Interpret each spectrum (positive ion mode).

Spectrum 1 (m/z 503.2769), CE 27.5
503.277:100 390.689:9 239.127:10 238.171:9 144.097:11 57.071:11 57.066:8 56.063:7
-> Unassigned.

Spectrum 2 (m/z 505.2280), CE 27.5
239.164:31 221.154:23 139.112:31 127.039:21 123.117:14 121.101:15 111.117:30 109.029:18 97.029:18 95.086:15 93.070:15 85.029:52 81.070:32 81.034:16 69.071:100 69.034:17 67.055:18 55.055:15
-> The ion is C23H37O12+. Confidence 1.00.
Peak assignments: 55.055 C4H7+; 67.055 C5H7+; 69.034 C4H5O+; 69.071 C5H9+; 81.034 C5H5O+; 81.070 C6H9+; 85.029 C4H5O2+; 93.070 C7H9+; 95.086 C7H11+; 97.029 C5H5O2+; 109.029 C6H5O2+; 111.117 C8H15+; 121.101 C9H13+; 123.117 C9H15+; 127.039 C6H7O3+; 139.112 C9H15O+; 221.154 C14H21O2+; 239.164 C14H23O3+

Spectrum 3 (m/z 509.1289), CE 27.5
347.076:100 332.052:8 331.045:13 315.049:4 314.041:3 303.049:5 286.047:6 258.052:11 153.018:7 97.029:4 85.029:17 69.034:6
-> Likely formula C23H24O13 ([M+H]+, ion C23H25O13+). Likely class: Flavonoids. Confidence 0.99.
Structure candidates for C23H24O13 [M+H]+, most likely first: Syringetin-3-O-glucoside, COc1cc(-c2oc3cc(O)cc(O)c3c(=O)c2OC2OC(CO)C(O)C(O)C2O)cc(OC)c1O (0.30); none of these (0.70)
Peak assignments: 69.034 C4H5O+; 85.029 C4H5O2+; 97.029 C5H5O2+; 153.018 C7H5O4+; 258.052 C14H10O5+•; 303.049 C15H11O7+; 331.045 C16H11O8+; 347.076 C17H15O8+

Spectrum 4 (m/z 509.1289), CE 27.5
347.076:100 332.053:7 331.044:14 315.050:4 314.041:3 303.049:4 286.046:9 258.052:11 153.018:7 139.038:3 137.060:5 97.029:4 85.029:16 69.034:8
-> Likely formula C23H24O13 ([M+H]+, ion C23H25O13+). Confidence 0.99.
Structure candidates for C23H24O13 [M+H]+, most likely first: Syringetin-3-O-glucoside, COc1cc(-c2oc3cc(O)cc(O)c3c(=O)c2OC2OC(CO)C(O)C(O)C2O)cc(OC)c1O (0.30); none of these (0.70)
Peak assignments: 69.034 C4H5O+; 85.029 C4H5O2+; 137.060 C8H9O2+; 153.018 C7H5O4+; 258.052 C14H10O5+•; 347.076 C17H15O8+

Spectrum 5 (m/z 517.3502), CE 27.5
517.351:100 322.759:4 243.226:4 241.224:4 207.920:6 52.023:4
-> No annotation.

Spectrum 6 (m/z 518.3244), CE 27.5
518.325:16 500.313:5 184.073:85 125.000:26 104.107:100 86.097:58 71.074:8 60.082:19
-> [M+H]+ of LPC 18:3, C26H48NO7P (rule-based lipid annotation).
Peak assignments: 60.082 C3H10N+; 86.097 C5H12N+; 104.107 C5H14NO+; 125.000 C2H6O4P+; 184.073 C5H15NO4P+; 500.313 C26H47NO6P+; 518.325 C26H49NO7P+ (precursor)

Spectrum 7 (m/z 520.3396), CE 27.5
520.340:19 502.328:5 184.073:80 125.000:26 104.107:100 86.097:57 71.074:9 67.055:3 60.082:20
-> [M+H]+ of LPC 18:2, C26H50NO7P (rule-based lipid annotation). The chain is known only by its carbons and double bonds.
Peak assignments: 60.082 C3H10N+; 86.097 C5H12N+; 104.107 C5H14NO+; 125.000 C2H6O4P+; 184.073 C5H15NO4P+; 520.340 C26H51NO7P+ (precursor)

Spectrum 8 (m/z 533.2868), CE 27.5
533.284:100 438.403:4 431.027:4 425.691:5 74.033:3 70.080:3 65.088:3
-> No annotation.

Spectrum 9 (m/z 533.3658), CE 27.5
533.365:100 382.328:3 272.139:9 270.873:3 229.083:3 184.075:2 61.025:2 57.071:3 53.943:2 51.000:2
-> Unassigned.

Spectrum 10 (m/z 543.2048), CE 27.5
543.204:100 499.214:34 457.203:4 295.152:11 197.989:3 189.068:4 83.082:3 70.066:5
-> Unassigned.

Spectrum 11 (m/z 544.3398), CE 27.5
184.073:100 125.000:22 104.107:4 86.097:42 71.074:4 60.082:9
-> lysophosphatidylcholine; LPC 20:4; C28H50NO7P; [M+H]+.
Peak assignments: 60.082 C3H10N+; 86.097 C5H12N+; 125.000 C2H6O4P+; 184.073 C5H15NO4P+

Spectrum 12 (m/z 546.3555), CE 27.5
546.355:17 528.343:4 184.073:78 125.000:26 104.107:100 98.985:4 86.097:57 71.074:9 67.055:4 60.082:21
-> Level 3: LPC 20:3 | C28H52NO7P | [M+H]+.
Peak assignments: 60.082 C3H10N+; 86.097 C5H12N+; 104.107 C5H14NO+; 125.000 C2H6O4P+; 184.073 C5H15NO4P+; 546.355 C28H53NO7P+ (precursor)

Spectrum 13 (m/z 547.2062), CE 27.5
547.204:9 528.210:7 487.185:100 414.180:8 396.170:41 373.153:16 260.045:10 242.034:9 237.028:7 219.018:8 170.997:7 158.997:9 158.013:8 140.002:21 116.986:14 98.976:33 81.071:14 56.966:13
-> Unassigned.

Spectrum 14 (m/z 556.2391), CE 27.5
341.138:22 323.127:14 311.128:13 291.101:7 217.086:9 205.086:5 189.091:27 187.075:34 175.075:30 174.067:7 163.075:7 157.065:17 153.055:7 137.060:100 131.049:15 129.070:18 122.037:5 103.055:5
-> Level 2: C26H34O12 | [M+NH4]+ | COc1cc(C(O)C2COC(c3ccc(OC4OC(CO)C(O)C(O)C4O)c(OC)c3)C2CO)ccc1O A positional isomer or stereoisomer could give the same spectrum.
Peak assignments: 103.055 C8H7+; 129.070 C10H9+; 131.049 C9H7O+; 137.060 C8H9O2+; 153.055 C8H9O3+; 157.065 C11H9O+; 163.075 C10H11O2+; 175.075 C11H11O2+; 187.075 C12H11O2+; 189.091 C12H13O2+; 205.086 C12H13O3+; 217.086 C13H13O3+

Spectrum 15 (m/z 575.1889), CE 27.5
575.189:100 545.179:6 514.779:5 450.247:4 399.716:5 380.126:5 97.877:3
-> No annotation.

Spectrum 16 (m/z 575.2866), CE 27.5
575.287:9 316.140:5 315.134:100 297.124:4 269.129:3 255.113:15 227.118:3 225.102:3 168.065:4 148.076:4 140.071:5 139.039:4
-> Not annotated.

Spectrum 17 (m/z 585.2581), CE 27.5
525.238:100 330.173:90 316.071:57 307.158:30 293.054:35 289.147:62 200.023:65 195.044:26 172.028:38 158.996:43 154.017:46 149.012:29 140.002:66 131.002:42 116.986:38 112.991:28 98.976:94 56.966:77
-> No annotation.

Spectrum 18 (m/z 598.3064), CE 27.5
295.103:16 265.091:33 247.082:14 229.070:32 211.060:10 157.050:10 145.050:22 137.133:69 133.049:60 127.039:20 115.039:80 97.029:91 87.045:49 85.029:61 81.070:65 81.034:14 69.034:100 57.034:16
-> Likely formula C26H44O14 ([M+NH4]+, ion C26H48NO14+). Confidence 0.99.
Peak assignments: 57.034 C3H5O+; 69.034 C4H5O+; 81.034 C5H5O+; 81.070 C6H9+; 85.029 C4H5O2+; 87.045 C4H7O2+; 97.029 C5H5O2+; 115.039 C5H7O3+; 127.039 C6H7O3+; 133.049 C5H9O4+; 137.133 C10H17+; 145.050 C6H9O4+; 157.050 C7H9O4+; 211.060 C10H11O5+; 229.070 C10H13O6+; 247.082 C10H15O7+; 265.091 C10H17O8+; 295.103 C11H19O9+

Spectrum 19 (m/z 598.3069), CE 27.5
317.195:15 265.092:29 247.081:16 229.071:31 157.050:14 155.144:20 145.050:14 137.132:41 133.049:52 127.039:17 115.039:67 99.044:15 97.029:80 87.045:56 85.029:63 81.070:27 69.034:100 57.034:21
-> Likely formula C26H44O14 ([M+NH4]+, ion C26H48NO14+). Confidence 0.96.
Peak assignments: 57.034 C3H5O+; 69.034 C4H5O+; 81.070 C6H9+; 85.029 C4H5O2+; 87.045 C4H7O2+; 97.029 C5H5O2+; 99.044 C5H7O2+; 115.039 C5H7O3+; 127.039 C6H7O3+; 133.049 C5H9O4+; 137.132 C10H17+; 145.050 C6H9O4+; 155.144 C10H19O+; 157.050 C7H9O4+; 229.071 C10H13O6+; 247.081 C10H15O7+; 265.092 C10H17O8+; 317.195 C16H29O6+

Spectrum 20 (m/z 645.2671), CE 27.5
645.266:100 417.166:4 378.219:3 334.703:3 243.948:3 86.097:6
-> No annotation.

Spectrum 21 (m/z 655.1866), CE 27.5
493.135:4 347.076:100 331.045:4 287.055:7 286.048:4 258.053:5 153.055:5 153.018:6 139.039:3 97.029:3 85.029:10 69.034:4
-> The ion is C29H35O17+. Confidence 1.00.
Peak assignments: 85.029 C4H5O2+; 153.018 C7H5O4+; 153.055 C8H9O3+; 287.055 C15H11O6+; 331.045 C16H11O8+; 347.076 C17H15O8+; 493.135 C23H25O12+

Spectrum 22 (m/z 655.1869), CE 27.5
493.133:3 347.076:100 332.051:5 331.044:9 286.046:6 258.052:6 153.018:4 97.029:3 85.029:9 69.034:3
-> The ion is C29H35O17+. Confidence 1.00.
Peak assignments: 85.029 C4H5O2+; 331.044 C16H11O8+; 347.076 C17H15O8+

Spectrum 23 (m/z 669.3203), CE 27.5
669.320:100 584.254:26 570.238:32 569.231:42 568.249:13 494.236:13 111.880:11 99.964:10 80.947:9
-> No confident match or formula.

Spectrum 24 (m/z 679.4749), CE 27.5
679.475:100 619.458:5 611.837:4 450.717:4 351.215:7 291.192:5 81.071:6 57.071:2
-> Unknown.

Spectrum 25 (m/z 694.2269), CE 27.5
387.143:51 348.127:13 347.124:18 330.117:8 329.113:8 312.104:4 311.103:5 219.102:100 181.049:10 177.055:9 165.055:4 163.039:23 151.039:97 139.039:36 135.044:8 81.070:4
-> No confident match or formula.

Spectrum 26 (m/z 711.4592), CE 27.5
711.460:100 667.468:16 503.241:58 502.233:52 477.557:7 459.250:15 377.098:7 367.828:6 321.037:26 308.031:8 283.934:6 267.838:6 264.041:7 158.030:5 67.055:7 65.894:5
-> No confident match or formula.

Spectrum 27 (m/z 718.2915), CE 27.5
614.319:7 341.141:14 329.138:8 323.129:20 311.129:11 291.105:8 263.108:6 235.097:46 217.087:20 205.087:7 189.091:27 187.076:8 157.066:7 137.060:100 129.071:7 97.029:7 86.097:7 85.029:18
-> Likely formula C32H44O17 ([M+NH4]+, ion C32H48NO17+). Likely class: Lignan glycosides. Confidence 0.95.
Peak assignments: 85.029 C4H5O2+; 97.029 C5H5O2+; 129.071 C10H9+; 137.060 C8H9O2+; 157.066 C11H9O+; 187.076 C12H11O2+; 189.091 C12H13O2+; 205.087 C12H13O3+; 217.087 C13H13O3+; 235.097 C13H15O4+; 311.129 C19H19O4+; 323.129 C20H19O4+; 329.138 C19H21O5+; 341.141 C23H19NO2+•

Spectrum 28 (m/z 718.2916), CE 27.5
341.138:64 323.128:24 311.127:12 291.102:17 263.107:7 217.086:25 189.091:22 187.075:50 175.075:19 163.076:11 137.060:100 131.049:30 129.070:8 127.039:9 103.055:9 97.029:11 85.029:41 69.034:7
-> Likely formula C32H44O17 ([M+NH4]+, ion C32H48NO17+). Likely class: Lignan glycosides. Confidence 0.99.
Peak assignments: 69.034 C4H5O+; 85.029 C4H5O2+; 97.029 C5H5O2+; 103.055 C8H7+; 127.039 C6H7O3+; 129.070 C10H9+; 131.049 C9H7O+; 137.060 C8H9O2+; 163.076 C10H11O2+; 175.075 C11H11O2+; 187.075 C12H11O2+; 189.091 C12H13O2+; 217.086 C13H13O3+; 263.107 C18H15O2+; 291.102 C19H15O3+; 311.127 C19H19O4+; 323.128 C20H19O4+; 341.138 C20H21O5+

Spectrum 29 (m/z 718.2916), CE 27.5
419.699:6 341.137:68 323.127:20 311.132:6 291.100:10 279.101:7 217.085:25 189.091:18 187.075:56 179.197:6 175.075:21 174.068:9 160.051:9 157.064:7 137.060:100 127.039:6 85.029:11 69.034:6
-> Likely formula C32H44O17 ([M+NH4]+, ion C32H48NO17+). Likely class: Lignan glycosides. Confidence 0.96.
Peak assignments: 69.034 C4H5O+; 85.029 C4H5O2+; 127.039 C6H7O3+; 137.060 C8H9O2+; 157.064 C11H9O+; 175.075 C11H11O2+; 187.075 C12H11O2+; 189.091 C12H13O2+; 323.127 C20H19O4+

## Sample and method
Organism listed for the study: Ginkgo biloba
Instrument: Q Exactive
Study: Reference metabolome of Ginkgo biloba, several tissues, redundant spectra removed
